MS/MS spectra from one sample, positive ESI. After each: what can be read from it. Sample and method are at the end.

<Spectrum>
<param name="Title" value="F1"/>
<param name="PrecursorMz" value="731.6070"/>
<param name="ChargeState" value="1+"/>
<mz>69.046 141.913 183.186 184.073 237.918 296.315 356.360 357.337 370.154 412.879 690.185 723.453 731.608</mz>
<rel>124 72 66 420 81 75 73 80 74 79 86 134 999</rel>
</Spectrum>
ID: Level 3: SM 36:1;O2 | C41H83N2O6P | [M+H]+. It comes off at 1500 s.
Peaks: 69.046 = C3H5N2+; 183.186 = C11H23N2+; 184.073 = C5H15NO4P+; 731.608 = C41H84N2O6P+ precursor

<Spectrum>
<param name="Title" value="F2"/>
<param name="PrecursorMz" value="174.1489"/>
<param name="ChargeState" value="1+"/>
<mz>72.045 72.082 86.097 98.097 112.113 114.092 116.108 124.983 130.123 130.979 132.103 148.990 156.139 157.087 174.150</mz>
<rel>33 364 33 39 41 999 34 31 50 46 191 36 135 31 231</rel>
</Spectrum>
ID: Ion C9H20NO2+, likely [M+H]+ of C9H19NO2; structure open. It comes off at 1507 s.
Peaks: 72.082 = C4H10N+; 112.113 = C7H14N+ loss of C2H6O2; 114.092 = C6H12NO+ loss of C3H8O; 130.123 = C7H16NO+ loss of C2H4O; 132.103 = C6H14NO2+ loss of C3H6; 156.139 = C9H18NO+ loss of H2O; 174.150 = C9H20NO2+ precursor
Chance of each structure for C9H19NO2 [M+H]+: CC(=O)CC(C)NC(C)(C)CO (in silico): 14%; not listed: 86%

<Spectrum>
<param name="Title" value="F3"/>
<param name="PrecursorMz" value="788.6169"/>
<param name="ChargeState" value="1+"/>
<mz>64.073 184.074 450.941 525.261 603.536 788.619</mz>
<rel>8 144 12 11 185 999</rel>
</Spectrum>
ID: Fragments are those of a phosphatidylcholine. Mass fits PC 36:1, C44H86NO8P, as [M+H]+. It comes off at 1508 s.
Peaks: 184.074 = C5H15NO4P+; 603.536 = C39H71O4+; 788.619 = C44H87NO8P+ precursor

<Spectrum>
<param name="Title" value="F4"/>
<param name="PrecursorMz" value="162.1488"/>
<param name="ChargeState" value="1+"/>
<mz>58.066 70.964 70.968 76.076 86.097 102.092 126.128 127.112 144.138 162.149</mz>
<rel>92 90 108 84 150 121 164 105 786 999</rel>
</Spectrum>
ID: Ion formula C8H20NO2+; adduct and structure open. It comes off at 1509 s.
Peaks: 58.066 = C3H8N+; 76.076 = C3H10NO+ loss of C5H10O; 86.097 = C5H12N+ loss of C3H8O2; 102.092 = C5H12NO+ loss of C3H8O; 126.128 = C8H16N+ loss of 2 H2O; 127.112 = C8H15O+ loss of H2O + NH3; 144.138 = C8H18NO+ loss of H2O; 162.149 = C8H20NO2+ precursor

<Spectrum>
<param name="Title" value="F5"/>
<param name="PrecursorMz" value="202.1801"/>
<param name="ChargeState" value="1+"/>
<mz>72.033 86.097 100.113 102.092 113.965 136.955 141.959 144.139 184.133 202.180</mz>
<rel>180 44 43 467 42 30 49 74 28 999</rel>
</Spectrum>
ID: Ion formula C11H24NO2+; adduct and structure open. It comes off at 1509 s.
Peaks: 86.097 = C5H12N+; 100.113 = C6H14N+; 102.092 = C5H12NO+; 144.139 = C8H18NO+ loss of C3H6O; 202.180 = C11H24NO2+ precursor
Chance of each structure: Cyclohexyl isovalerate, CC(C)CC(=O)OC1CCCCC1 as [M+NH4]+: 18%; 4-Hydroxy-1-(2-hydroxyethyl)-2,2,6,6-tetramethylpiperidine, CC1(C)CC(O)CC(C)(C)N1CCO as [M+H]+: 4%; 2-Hexenyl 2-methylbutyrate, CCCC=CCOC(=O)C(C)CC as [M+NH4]+: 3%; not listed: 75%

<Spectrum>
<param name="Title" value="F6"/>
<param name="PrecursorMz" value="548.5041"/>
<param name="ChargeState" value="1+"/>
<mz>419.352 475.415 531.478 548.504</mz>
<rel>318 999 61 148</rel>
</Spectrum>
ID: Ion formula C35H66NO3+; adduct and structure open. It comes off at 1512 s.
Peaks: 419.352 = C27H47O3+; 475.415 = C31H55O3+ loss of C4H11N; 531.478 = C35H63O3+ loss of NH3; 548.504 = C35H66NO3+ precursor

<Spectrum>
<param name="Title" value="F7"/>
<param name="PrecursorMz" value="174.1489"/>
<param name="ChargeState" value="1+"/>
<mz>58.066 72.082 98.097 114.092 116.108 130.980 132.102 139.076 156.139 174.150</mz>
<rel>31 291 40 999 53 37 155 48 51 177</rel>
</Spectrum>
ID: Ion C9H20NO2+, likely [M+H]+ of C9H19NO2; structure open. It comes off at 1518 s.
Peaks: 72.082 = C4H10N+; 114.092 = C6H12NO+ loss of C3H8O; 116.108 = C6H14NO+ loss of C3H6O; 132.102 = C6H14NO2+ loss of C3H6; 156.139 = C9H18NO+ loss of H2O; 174.150 = C9H20NO2+ precursor
Chance of each structure for C9H19NO2 [M+H]+: CC(=O)CC(C)NC(C)(C)CO (in silico): 14%; not listed: 86%

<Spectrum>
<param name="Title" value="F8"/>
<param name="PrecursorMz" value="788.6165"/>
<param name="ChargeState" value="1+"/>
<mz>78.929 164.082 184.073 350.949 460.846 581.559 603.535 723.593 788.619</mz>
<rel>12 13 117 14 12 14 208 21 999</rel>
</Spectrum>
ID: [M+H]+ of PC 36:1, C44H86NO8P (rule-based lipid annotation). It comes off at 1518 s.
Peaks: 184.073 = C5H15NO4P+; 603.535 = C39H71O4+; 723.593 = C40H84O8P+ loss of C4H3N; 788.619 = C44H87NO8P+ precursor

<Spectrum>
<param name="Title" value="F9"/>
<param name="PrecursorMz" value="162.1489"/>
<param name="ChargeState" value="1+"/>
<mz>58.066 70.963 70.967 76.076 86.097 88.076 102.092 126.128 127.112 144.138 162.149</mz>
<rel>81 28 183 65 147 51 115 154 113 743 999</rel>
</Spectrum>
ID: Ion formula C8H20NO2+; adduct and structure open. It comes off at 1521 s.
Peaks: 58.066 = C3H8N+; 76.076 = C3H10NO+ loss of C5H10O; 86.097 = C5H12N+ loss of C3H8O2; 88.076 = C4H10NO+ loss of C4H10O; 102.092 = C5H12NO+ loss of C3H8O; 126.128 = C8H16N+ loss of 2 H2O; 127.112 = C8H15O+ loss of H2O + NH3; 144.138 = C8H18NO+ loss of H2O; 162.149 = C8H20NO2+ precursor

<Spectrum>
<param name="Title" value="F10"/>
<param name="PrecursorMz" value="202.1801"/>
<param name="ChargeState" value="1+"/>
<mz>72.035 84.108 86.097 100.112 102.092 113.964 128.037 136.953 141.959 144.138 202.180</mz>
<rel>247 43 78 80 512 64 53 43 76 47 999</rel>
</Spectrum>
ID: Ion formula C11H24NO2+; adduct and structure open. It comes off at 1521 s.
Peaks: 86.097 = C5H12N+; 100.112 = C6H14N+; 102.092 = C5H12NO+; 144.138 = C8H18NO+ loss of C3H6O; 202.180 = C11H24NO2+ precursor
Chance of each structure: Cyclohexyl isovalerate, CC(C)CC(=O)OC1CCCCC1 as [M+NH4]+: 18%; 4-Hydroxy-1-(2-hydroxyethyl)-2,2,6,6-tetramethylpiperidine, CC1(C)CC(O)CC(C)(C)N1CCO as [M+H]+: 4%; 2-Hexenyl 2-methylbutyrate, CCCC=CCOC(=O)C(C)CC as [M+NH4]+: 3%; not listed: 75%

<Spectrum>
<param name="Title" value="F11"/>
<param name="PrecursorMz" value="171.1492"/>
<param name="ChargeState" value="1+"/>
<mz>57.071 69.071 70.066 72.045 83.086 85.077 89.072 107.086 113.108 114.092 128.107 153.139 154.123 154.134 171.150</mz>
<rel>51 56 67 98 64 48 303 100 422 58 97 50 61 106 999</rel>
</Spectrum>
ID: Ion C9H19N2O+, likely [M+H]+ of C9H18N2O; structure open. It comes off at 1522 s.
Peaks: 57.071 = C4H9+; 69.071 = C5H9+; 70.066 = C4H8N+; 72.045 = C3H6NO+ loss of C6H13N; 83.086 = C6H11+ loss of C3H8N2O; 85.077 = C4H9N2+ loss of C5H10O; 89.072 = C3H9N2O+ loss of C6H10; 107.086 = C8H11+ loss of CH8N2O; 113.108 = C6H13N2+ loss of C3H6O; 114.092 = C6H12NO+ loss of C3H7N; 128.107 = C7H14NO+ loss of C2H5N; 153.139 = C9H17N2+ loss of H2O; 154.123 = C9H16NO+ loss of NH3; 171.150 = C9H19N2O+ precursor

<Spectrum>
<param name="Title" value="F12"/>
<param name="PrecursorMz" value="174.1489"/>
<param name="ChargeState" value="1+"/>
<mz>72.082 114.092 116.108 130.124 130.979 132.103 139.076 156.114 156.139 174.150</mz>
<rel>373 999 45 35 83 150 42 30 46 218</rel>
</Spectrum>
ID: Ion C9H20NO2+, likely [M+H]+ of C9H19NO2; structure open. It comes off at 1529 s.
Peaks: 72.082 = C4H10N+; 114.092 = C6H12NO+ loss of C3H8O; 116.108 = C6H14NO+ loss of C3H6O; 132.103 = C6H14NO2+ loss of C3H6; 156.139 = C9H18NO+ loss of H2O; 174.150 = C9H20NO2+ precursor
Chance of each structure for C9H19NO2 [M+H]+: CC(=O)CC(C)NC(C)(C)CO (in silico): 14%; not listed: 86%

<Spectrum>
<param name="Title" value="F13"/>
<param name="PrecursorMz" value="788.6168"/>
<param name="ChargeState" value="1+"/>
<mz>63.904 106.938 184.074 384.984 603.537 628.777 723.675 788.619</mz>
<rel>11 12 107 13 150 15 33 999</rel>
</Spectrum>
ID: Fragments are those of a phosphatidylcholine. Mass fits PC 36:1, C44H86NO8P, as [M+H]+. It comes off at 1530 s.
Peaks: 184.074 = C5H15NO4P+; 603.537 = C39H71O4+; 788.619 = C44H87NO8P+ precursor

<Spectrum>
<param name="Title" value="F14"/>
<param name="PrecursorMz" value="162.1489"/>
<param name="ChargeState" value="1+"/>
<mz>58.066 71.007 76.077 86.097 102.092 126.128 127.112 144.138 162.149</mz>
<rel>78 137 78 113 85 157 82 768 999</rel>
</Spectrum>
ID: Ion formula C8H20NO2+; adduct and structure open. It comes off at 1532 s.
Peaks: 58.066 = C3H8N+; 76.077 = C3H10NO+ loss of C5H10O; 86.097 = C5H12N+ loss of C3H8O2; 102.092 = C5H12NO+ loss of C3H8O; 126.128 = C8H16N+ loss of 2 H2O; 127.112 = C8H15O+ loss of H2O + NH3; 144.138 = C8H18NO+ loss of H2O; 162.149 = C8H20NO2+ precursor

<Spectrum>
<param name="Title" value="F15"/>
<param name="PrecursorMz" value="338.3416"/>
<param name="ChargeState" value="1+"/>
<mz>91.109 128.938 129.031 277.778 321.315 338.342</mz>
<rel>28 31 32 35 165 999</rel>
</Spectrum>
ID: Ion formula C22H44NO+; adduct and structure open. It comes off at 1533 s.
Peaks: 321.315 = C22H41O+ loss of NH3; 338.342 = C22H44NO+ precursor

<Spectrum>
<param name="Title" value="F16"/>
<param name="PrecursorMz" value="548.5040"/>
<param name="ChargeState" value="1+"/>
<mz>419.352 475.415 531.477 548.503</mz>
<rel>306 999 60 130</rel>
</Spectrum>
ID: Ion formula C35H66NO3+; adduct and structure open. It comes off at 1536 s.
Peaks: 419.352 = C27H47O3+; 475.415 = C31H55O3+ loss of C4H11N; 531.477 = C35H63O3+ loss of NH3; 548.503 = C35H66NO3+ precursor

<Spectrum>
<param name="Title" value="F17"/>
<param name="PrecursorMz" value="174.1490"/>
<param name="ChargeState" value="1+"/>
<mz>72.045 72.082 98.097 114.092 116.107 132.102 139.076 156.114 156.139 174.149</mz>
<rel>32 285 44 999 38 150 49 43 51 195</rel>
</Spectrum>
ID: Ion C9H20NO2+, likely [M+H]+ of C9H19NO2; structure open. It comes off at 1540 s.
Peaks: 72.082 = C4H10N+; 98.097 = C6H12N+ loss of C3H8O2; 114.092 = C6H12NO+ loss of C3H8O; 132.102 = C6H14NO2+ loss of C3H6; 156.139 = C9H18NO+ loss of H2O; 174.149 = C9H20NO2+ precursor
Chance of each structure for C9H19NO2 [M+H]+: CC(=O)CC(C)NC(C)(C)CO (in silico): 14%; not listed: 86%

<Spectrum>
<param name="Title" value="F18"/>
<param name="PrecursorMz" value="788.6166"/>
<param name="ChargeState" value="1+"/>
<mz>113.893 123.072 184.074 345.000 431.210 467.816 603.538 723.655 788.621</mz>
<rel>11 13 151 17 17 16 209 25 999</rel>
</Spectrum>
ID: PC 36:1, C44H86NO8P, [M+H]+; phosphatidylcholine by its class-specific fragments. It comes off at 1540 s.
Peaks: 184.074 = C5H15NO4P+; 603.538 = C39H71O4+; 788.621 = C44H87NO8P+ precursor

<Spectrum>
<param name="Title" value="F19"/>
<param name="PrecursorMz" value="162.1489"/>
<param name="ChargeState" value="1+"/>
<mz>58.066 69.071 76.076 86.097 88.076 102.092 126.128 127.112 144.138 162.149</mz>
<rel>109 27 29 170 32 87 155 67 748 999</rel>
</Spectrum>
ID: Ion formula C8H20NO2+; adduct and structure open. It comes off at 1543 s.
Peaks: 58.066 = C3H8N+; 86.097 = C5H12N+ loss of C3H8O2; 88.076 = C4H10NO+ loss of C4H10O; 102.092 = C5H12NO+ loss of C3H8O; 126.128 = C8H16N+ loss of 2 H2O; 127.112 = C8H15O+ loss of H2O + NH3; 144.138 = C8H18NO+ loss of H2O; 162.149 = C8H20NO2+ precursor

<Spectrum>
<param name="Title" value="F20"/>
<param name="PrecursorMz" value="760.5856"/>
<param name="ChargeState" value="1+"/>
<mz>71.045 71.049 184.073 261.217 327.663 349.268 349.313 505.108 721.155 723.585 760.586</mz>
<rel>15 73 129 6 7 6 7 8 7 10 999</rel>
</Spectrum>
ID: Fragments are those of a phosphatidylcholine. Mass fits PC 34:1, C42H82NO8P, as [M+H]+. It comes off at 1547 s.
Peaks: 71.049 = C4H7O+; 184.073 = C5H15NO4P+; 349.313 = C23H41O2+; 760.586 = C42H83NO8P+ precursor

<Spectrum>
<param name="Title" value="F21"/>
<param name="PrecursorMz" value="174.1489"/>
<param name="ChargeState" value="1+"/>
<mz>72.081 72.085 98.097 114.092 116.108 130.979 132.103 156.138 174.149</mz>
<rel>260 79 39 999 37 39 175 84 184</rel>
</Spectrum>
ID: Ion C9H20NO2+, likely [M+H]+ of C9H19NO2; structure open. It comes off at 1550 s.
Peaks: 72.081 = C4H10N+; 114.092 = C6H12NO+ loss of C3H8O; 132.103 = C6H14NO2+ loss of C3H6; 156.138 = C9H18NO+ loss of H2O; 174.149 = C9H20NO2+ precursor
Chance of each structure for C9H19NO2 [M+H]+: CC(=O)CC(C)NC(C)(C)CO (in silico): 14%; not listed: 86%

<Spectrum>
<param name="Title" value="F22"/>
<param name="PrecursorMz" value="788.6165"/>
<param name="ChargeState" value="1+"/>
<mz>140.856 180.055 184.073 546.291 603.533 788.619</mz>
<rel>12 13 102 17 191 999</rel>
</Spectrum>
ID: [M+H]+ of PC 36:1, C44H86NO8P (rule-based lipid annotation). It comes off at 1551 s.
Peaks: 184.073 = C5H15NO4P+; 603.533 = C39H71O4+; 788.619 = C44H87NO8P+ precursor

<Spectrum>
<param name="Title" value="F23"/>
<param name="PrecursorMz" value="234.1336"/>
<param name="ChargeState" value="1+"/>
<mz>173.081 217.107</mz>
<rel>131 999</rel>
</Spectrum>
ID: Ion formula C10H20NO5+; adduct and structure open. It comes off at 1551 s.
Peaks: 173.081 = C8H13O4+ loss of C2H7NO; 217.107 = C10H17O5+ loss of NH3

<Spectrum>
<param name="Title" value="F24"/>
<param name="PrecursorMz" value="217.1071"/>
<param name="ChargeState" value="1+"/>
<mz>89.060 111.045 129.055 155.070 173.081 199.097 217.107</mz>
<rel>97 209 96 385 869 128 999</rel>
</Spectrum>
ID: Ion formula C10H17O5+; adduct and structure open. It comes off at 1554 s.
Peaks: 89.060 = C4H9O2+; 111.045 = C6H7O2+; 129.055 = C6H9O3+ loss of C4H8O2; 155.070 = C8H11O3+ loss of C2H6O2; 173.081 = C8H13O4+ loss of C2H4O; 199.097 = C10H15O4+ loss of H2O; 217.107 = C10H17O5+ precursor

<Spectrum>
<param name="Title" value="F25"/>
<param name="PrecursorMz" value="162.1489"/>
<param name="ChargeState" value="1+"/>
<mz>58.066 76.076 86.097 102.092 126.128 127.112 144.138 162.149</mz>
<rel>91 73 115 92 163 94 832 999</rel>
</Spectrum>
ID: Ion formula C8H20NO2+; adduct and structure open. It comes off at 1554 s.
Peaks: 58.066 = C3H8N+; 76.076 = C3H10NO+ loss of C5H10O; 86.097 = C5H12N+ loss of C3H8O2; 102.092 = C5H12NO+ loss of C3H8O; 126.128 = C8H16N+ loss of 2 H2O; 127.112 = C8H15O+ loss of H2O + NH3; 144.138 = C8H18NO+ loss of H2O; 162.149 = C8H20NO2+ precursor

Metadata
Organism or sample type: Mus musculus
MS platform: Q Exactive
Genotype: wild type
Extract: chloroform lipid extract, 3x diluted
Material: whole brain
Dataset: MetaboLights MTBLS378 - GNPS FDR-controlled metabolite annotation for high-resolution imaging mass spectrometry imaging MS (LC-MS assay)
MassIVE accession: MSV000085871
